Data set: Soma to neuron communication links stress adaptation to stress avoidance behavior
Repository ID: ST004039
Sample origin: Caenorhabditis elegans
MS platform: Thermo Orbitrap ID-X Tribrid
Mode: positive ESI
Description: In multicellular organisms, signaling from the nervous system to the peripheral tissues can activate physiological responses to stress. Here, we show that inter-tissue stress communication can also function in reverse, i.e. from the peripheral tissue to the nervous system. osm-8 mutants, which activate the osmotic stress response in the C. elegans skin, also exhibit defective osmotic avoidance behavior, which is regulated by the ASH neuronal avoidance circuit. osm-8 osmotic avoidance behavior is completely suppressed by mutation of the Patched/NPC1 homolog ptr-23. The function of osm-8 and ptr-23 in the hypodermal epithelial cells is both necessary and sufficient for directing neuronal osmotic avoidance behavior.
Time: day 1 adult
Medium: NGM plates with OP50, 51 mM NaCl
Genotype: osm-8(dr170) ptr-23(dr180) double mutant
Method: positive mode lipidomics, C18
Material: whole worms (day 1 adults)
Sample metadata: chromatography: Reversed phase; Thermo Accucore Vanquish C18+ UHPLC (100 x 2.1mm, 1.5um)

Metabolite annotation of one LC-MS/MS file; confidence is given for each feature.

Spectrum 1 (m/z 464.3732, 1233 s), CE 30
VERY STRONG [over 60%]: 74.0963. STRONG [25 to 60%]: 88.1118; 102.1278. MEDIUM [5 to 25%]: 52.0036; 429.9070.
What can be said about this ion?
Ion formula C28H50NO4+; adduct and structure open.
Peaks: 74.0963: C4H12N+ | 88.1118: C5H14N+ | 102.1278: C6H16N+

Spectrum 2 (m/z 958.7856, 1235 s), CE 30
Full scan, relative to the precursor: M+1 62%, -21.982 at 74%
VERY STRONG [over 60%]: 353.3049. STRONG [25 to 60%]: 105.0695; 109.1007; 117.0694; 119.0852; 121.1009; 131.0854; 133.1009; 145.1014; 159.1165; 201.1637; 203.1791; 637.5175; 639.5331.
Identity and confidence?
triacylglycerol; TG 59:10; C62H100O6; [M+NH4]+. Only the total of carbons and double bonds is known.
Peaks: 105.0695: C8H9+ | 109.1007: C8H13+ | 117.0694: C9H9+ | 119.0852: C9H11+ | 121.1009: C9H13+ | 131.0854: C10H11+ | 133.1009: C10H13+ | 145.1014: C11H13+ | 159.1165: C12H15+ | 201.1637: C15H21+ | 203.1791: C15H23+ | 353.3049: C22H41O3+ | 637.5175: C42H69O4+ | 639.5331: C42H71O4+

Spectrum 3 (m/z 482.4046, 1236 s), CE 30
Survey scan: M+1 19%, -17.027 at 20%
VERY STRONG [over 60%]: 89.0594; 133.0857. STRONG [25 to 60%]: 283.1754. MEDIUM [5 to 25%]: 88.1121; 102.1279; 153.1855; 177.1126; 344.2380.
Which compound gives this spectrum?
Likely formula C25H52O7 ([M+NH4]+, ion C25H56NO7+).
Peaks: 283.1754: C12H27O7+
Chance of each structure for C25H52O7 [M+NH4]+: CCCCCCCCCCCCCOCCOCCOCCOCCOCCOCCO (0.28) | CCCCCCCCCCCC(C)OCCOCCOCCOCCOCCOCCO (in silico) (0.06) | none of these (0.66)

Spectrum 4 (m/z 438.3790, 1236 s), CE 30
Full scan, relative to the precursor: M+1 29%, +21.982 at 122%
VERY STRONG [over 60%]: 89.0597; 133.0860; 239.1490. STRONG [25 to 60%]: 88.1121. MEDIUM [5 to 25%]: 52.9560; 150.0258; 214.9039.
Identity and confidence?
Ion formula C23H52NO6+; adduct and structure open. Class: Organooxygen compounds.
Peaks: 239.1490: C10H23O6+

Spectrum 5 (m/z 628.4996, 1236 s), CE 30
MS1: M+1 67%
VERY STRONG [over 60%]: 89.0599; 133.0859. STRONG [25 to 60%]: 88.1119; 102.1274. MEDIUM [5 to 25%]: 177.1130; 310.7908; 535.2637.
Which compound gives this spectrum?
Ion formula C32H70NO10+; adduct and structure open.
Peaks: 89.0599: C4H9O2+ | 133.0859: C6H13O3+

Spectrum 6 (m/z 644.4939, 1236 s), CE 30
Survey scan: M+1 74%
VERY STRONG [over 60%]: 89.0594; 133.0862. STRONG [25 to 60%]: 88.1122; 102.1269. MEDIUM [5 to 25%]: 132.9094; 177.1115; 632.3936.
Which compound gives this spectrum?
Ion formula C32H70NO11+; adduct and structure open.
Peaks: 89.0594: C4H9O2+ | 133.0862: C6H13O3+ | 177.1115: C8H17O4+

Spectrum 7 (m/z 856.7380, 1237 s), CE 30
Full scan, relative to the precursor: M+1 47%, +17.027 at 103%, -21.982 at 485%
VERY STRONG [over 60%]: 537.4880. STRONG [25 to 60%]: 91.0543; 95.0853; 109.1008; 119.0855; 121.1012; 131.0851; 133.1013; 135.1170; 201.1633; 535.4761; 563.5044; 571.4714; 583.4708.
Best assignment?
Ion formula C54H98NO6+; adduct and structure open.
Peaks: 91.0543: C7H7+ | 95.0853: C7H11+ | 109.1008: C8H13+ | 119.0855: C9H11+ | 121.1012: C9H13+ | 131.0851: C10H11+ | 133.1013: C10H13+ | 135.1170: C10H15+ | 201.1633: C15H21+ | 537.4880: C34H65O4+ | 563.5044: C39H65NO+• | 571.4714: C37H63O4+ | 583.4708: C38H63O4+

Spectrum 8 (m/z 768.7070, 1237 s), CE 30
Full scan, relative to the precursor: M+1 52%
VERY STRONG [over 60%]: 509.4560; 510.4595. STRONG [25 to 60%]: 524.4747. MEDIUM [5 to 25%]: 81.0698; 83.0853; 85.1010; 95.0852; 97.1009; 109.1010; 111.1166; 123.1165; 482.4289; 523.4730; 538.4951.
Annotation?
Level 3: TG 44:0 | C47H90O6 | [M+NH4]+. Sum composition; the individual chains are not resolved.
Peaks: 81.0698: C6H9+ | 83.0853: C6H11+ | 85.1010: C6H13+ | 95.0852: C7H11+ | 97.1009: C7H13+ | 109.1010: C8H13+ | 111.1166: C8H15+ | 123.1165: C9H15+ | 509.4560: C32H61O4+

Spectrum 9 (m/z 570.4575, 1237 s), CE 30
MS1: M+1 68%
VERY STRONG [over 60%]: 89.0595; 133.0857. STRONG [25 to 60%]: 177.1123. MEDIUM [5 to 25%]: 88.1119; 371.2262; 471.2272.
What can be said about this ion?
Likely formula C29H60O9 ([M+NH4]+, ion C29H64NO9+). Class: Organooxygen compounds.
Peaks: 89.0595: C4H9O2+ | 133.0857: C6H13O3+ | 177.1123: C8H17O4+ | 371.2262: C16H35O9+
Chance of each structure for C29H60O9 [M+NH4]+: CCCCCCCCCCCC(C)OCCOCCOCCOCCOCCOCCOCCOCCO (0.26) | CCCCCCCCCCCCCOCCOCCOCCOCCOCCOCCOCCOCCO (0.14) | CCCCCCCCCCC(CC)OCCOCCOCCOCCOCCOCCOCCOCCO (in silico) (0.04) | CCCCCCC(CCCCCC)OCCOCCOCCOCCOCCOCCOCCOCCO (in silico) (0.03) | none of these (0.53)

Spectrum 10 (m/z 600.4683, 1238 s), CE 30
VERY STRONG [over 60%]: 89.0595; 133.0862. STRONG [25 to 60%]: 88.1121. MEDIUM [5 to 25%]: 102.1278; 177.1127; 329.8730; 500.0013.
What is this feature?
Ion formula C30H66NO10+; adduct and structure open. Class: Organooxygen compounds.
Peaks: 89.0595: C4H9O2+ | 133.0862: C6H13O3+ | 177.1127: C8H17O4+

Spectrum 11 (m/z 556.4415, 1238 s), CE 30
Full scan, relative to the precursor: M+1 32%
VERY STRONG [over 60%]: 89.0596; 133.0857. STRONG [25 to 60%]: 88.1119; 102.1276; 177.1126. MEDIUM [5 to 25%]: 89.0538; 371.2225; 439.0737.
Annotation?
Ion formula C28H62NO9+; adduct and structure open. Class: Organooxygen compounds.
Peaks: 89.0596: C4H9O2+ | 133.0857: C6H13O3+ | 177.1126: C8H17O4+

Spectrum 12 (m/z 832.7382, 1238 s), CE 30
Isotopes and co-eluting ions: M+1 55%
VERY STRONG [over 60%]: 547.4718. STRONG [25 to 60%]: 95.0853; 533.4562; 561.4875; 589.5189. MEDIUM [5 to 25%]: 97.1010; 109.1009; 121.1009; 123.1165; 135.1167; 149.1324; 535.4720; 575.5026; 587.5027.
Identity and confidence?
triacylglycerol; TG 49:3; C52H94O6; [M+NH4]+.
Peaks: 95.0853: C7H11+ | 97.1010: C7H13+ | 109.1009: C8H13+ | 121.1009: C9H13+ | 123.1165: C9H15+ | 135.1167: C10H15+ | 149.1324: C11H17+ | 533.4562: C34H61O4+ | 535.4720: C34H63O4+ | 547.4718: C35H63O4+ | 561.4875: C36H65O4+ | 575.5026: C37H67O4+ | 587.5027: C38H67O4+ | 589.5189: C38H69O4+

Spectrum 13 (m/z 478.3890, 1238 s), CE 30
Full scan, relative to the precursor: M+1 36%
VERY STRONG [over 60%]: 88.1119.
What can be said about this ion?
Ion formula C29H52NO4+; adduct and structure open.
Peaks: 88.1119: C5H14N+

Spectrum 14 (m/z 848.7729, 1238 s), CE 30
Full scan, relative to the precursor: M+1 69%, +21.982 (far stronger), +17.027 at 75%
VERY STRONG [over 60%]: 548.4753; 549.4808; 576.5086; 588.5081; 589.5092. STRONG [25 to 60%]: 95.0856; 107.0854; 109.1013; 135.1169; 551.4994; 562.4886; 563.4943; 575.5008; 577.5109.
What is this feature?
Level 3: TG 50:2 | C53H98O6 | [M+NH4]+.
Peaks: 95.0856: C7H11+ | 107.0854: C8H11+ | 109.1013: C8H13+ | 135.1169: C10H15+ | 575.5008: C37H67O4+ | 576.5086: C37H68O4+•

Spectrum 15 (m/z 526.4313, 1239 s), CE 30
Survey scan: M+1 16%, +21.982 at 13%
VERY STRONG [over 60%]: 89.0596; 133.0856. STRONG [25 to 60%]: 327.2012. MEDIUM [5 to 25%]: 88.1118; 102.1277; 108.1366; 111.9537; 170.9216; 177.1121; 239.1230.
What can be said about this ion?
Likely formula C27H56O8 ([M+NH4]+, ion C27H60NO8+). Class: Organooxygen compounds.
Peaks: 327.2012: C14H31O8+
Chance of each structure for C27H56O8 [M+NH4]+: CCCCCCCCCCCCCOCCOCCOCCOCCOCCOCCOCCO (0.19) | CCCCCCCCCCCC(C)OCCOCCOCCOCCOCCOCCOCCO (in silico) (0.10) | none of these (0.71)

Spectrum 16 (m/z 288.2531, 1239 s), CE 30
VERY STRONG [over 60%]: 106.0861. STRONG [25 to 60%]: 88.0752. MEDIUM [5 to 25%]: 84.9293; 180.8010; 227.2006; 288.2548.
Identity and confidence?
Lauryl diethanolamide, CCCCCCCCCCCC(=O)N(CCO)CCO or a close isomer (C16H33NO3, [M+H]+). Class: Fatty Acyls.
Peaks: 88.0752: C4H10NO+ | 106.0861: C4H12NO2+ | 227.2006: C14H27O2+ | 288.2548: C16H34NO3+ precursor
Chance of each structure for C16H33NO3 [M+H]+: Lauryl diethanolamide, CCCCCCCCCCCC(=O)N(CCO)CCO (0.16) | none of these (0.84)

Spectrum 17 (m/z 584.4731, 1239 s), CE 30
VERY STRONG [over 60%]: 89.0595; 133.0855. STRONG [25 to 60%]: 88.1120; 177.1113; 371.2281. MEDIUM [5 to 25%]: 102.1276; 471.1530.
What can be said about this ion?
Ion formula C30H66NO9+; adduct and structure open. Class: Organooxygen compounds.
Peaks: 89.0595: C4H9O2+ | 133.0855: C6H13O3+ | 177.1113: C8H17O4+

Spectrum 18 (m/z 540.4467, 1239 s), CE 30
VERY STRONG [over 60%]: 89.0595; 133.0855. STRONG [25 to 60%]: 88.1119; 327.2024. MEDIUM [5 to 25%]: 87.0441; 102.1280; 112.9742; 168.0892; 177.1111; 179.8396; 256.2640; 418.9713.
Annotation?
Ion formula C28H62NO8+; adduct and structure open. Class: Organooxygen compounds.
Peaks: 87.0441: C4H7O2+

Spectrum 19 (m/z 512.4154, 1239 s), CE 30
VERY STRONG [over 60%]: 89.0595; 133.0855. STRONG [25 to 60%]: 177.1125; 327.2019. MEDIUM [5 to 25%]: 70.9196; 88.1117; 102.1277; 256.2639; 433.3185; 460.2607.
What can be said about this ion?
Ion formula C26H58NO8+; adduct and structure open. Class: Organooxygen compounds.
Peaks: 89.0595: C4H9O2+ | 133.0855: C6H13O3+ | 177.1125: C8H17O4+ | 256.2639: C16H34NO+

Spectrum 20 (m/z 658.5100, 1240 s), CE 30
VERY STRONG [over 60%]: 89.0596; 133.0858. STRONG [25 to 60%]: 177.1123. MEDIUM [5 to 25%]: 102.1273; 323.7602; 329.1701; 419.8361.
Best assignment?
Ion formula C33H72NO11+; adduct and structure open.
Peaks: 89.0596: C4H9O2+ | 133.0858: C6H13O3+ | 177.1123: C8H17O4+

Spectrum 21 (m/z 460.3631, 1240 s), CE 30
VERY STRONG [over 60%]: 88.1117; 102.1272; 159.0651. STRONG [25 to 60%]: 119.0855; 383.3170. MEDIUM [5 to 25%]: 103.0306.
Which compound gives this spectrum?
Ion formula C25H50NO6+; adduct and structure open.
Peaks: 119.0855: C9H11+ | 159.0651: C7H11O4+

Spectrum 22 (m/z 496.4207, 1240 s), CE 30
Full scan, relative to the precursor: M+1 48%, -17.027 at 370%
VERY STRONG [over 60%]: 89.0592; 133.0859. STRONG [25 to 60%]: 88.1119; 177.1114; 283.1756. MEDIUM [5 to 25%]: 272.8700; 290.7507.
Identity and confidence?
Ion formula C26H58NO7+; adduct and structure open.

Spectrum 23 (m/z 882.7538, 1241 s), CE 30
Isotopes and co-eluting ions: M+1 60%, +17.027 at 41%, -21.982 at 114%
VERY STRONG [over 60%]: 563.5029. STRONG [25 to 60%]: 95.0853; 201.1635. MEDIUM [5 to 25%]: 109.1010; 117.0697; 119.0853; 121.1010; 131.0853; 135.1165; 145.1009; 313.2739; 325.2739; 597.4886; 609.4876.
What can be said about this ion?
Tentative composition C56H100NO6+.
Peaks: 95.0853: C7H11+ | 109.1010: C8H13+ | 117.0697: C9H9+ | 119.0853: C9H11+ | 121.1010: C9H13+ | 131.0853: C10H11+ | 135.1165: C10H15+ | 145.1009: C11H13+ | 201.1635: C15H21+ | 313.2739: C19H37O3+ | 325.2739: C20H37O3+ | 563.5029: C36H67O4+ | 609.4876: C40H65O4+

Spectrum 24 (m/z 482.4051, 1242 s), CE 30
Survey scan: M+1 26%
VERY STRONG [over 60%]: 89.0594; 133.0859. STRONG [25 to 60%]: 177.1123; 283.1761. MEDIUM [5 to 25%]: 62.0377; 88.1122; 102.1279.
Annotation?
Ion formula C25H56NO7+; adduct and structure open.

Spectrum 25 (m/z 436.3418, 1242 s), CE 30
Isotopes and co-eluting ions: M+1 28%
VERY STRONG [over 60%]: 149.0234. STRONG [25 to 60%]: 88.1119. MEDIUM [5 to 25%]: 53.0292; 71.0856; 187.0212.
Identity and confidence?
Ion formula C26H46NO4+; adduct and structure open.
Peaks: 71.0856: C5H11+ | 149.0234: C8H5O3+

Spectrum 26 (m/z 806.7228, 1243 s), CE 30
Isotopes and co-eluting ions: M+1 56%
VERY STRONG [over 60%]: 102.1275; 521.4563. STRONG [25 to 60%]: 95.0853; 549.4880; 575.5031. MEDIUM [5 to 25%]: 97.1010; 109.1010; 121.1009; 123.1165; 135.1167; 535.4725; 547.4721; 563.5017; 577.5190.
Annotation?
Ion formula C50H96NO6+; adduct and structure open.
Peaks: 95.0853: C7H11+ | 97.1010: C7H13+ | 109.1010: C8H13+ | 121.1009: C9H13+ | 123.1165: C9H15+ | 135.1167: C10H15+ | 521.4563: C33H61O4+ | 535.4725: C34H63O4+ | 547.4721: C35H63O4+ | 549.4880: C35H65O4+ | 563.5017: C36H67O4+ | 575.5031: C37H67O4+ | 577.5190: C37H69O4+

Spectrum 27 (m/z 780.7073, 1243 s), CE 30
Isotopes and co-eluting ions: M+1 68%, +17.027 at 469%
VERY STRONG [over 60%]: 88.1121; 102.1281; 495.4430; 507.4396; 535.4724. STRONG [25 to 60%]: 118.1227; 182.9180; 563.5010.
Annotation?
Ion formula C48H94NO6+; adduct and structure open.
Peaks: 507.4396: C32H59O4+ | 535.4724: C34H63O4+ | 563.5010: C36H67O4+

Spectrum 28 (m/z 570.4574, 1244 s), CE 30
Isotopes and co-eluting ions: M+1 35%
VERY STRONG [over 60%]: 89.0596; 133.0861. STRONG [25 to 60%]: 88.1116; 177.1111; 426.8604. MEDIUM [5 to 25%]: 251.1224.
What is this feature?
Ion formula C29H64NO9+; adduct and structure open.
Peaks: 89.0596: C4H9O2+ | 133.0861: C6H13O3+ | 177.1111: C8H17O4+

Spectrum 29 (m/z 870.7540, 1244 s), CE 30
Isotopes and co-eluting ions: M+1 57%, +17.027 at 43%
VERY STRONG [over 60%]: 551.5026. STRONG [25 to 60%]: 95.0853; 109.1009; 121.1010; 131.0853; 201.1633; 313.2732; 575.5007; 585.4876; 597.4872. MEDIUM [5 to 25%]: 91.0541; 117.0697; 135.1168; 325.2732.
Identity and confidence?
Level 3: TG 52:5 | C55H96O6 | [M+NH4]+.
Peaks: 91.0541: C7H7+ | 95.0853: C7H11+ | 109.1009: C8H13+ | 117.0697: C9H9+ | 121.1010: C9H13+ | 131.0853: C10H11+ | 135.1168: C10H15+ | 201.1633: C15H21+ | 313.2732: C19H37O3+ | 325.2732: C20H37O3+ | 551.5026: C35H67O4+ | 575.5007: C37H67O4+ | 585.4876: C38H65O4+ | 597.4872: C39H65O4+

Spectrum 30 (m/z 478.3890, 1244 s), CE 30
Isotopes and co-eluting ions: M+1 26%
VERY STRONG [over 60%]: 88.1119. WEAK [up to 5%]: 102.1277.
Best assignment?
Ion formula C29H52NO4+; adduct and structure open. Class: Steroids and steroid derivatives.
Peaks: 88.1119: C5H14N+

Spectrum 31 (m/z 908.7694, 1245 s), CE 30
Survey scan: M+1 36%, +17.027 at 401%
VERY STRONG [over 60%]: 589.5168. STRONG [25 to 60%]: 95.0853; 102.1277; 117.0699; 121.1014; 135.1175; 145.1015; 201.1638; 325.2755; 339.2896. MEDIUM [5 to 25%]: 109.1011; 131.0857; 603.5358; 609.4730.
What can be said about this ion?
Ion formula C58H102NO6+; adduct and structure open. Class: Glycerolipids.
Peaks: 95.0853: C7H11+ | 109.1011: C8H13+ | 117.0699: C9H9+ | 121.1014: C9H13+ | 131.0857: C10H11+ | 135.1175: C10H15+ | 145.1015: C11H13+ | 201.1638: C15H21+ | 325.2755: C23H35N+• | 339.2896: C21H39O3+ | 589.5168: C38H69O4+ | 603.5358: C42H69NO+• | 609.4730: C39H63NO4+•

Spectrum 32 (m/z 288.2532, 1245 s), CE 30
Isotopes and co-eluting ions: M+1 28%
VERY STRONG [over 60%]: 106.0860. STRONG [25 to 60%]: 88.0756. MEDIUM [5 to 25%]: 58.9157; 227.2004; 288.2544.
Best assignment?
Lauryl diethanolamide, CCCCCCCCCCCC(=O)N(CCO)CCO or a close isomer (C16H33NO3, [M+H]+). Class: Fatty Acyls.
Peaks: 88.0756: C4H10NO+ | 106.0860: C4H12NO2+ | 227.2004: C14H27O2+ | 288.2544: C16H34NO3+ precursor
Chance of each structure for C16H33NO3 [M+H]+: Lauryl diethanolamide, CCCCCCCCCCCC(=O)N(CCO)CCO (0.16) | none of these (0.84)

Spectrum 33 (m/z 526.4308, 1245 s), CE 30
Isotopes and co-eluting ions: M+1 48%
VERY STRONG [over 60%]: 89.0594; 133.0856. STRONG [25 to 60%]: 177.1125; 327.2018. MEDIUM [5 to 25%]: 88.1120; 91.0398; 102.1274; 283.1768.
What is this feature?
Likely formula C27H56O8 ([M+NH4]+, ion C27H60NO8+). Class: Organooxygen compounds.
Chance of each structure for C27H56O8 [M+NH4]+: CCCCCCCCCCCCCOCCOCCOCCOCCOCCOCCOCCO (0.19) | CCCCCCCCCCCC(C)OCCOCCOCCOCCOCCOCCOCCO (in silico) (0.10) | none of these (0.71)
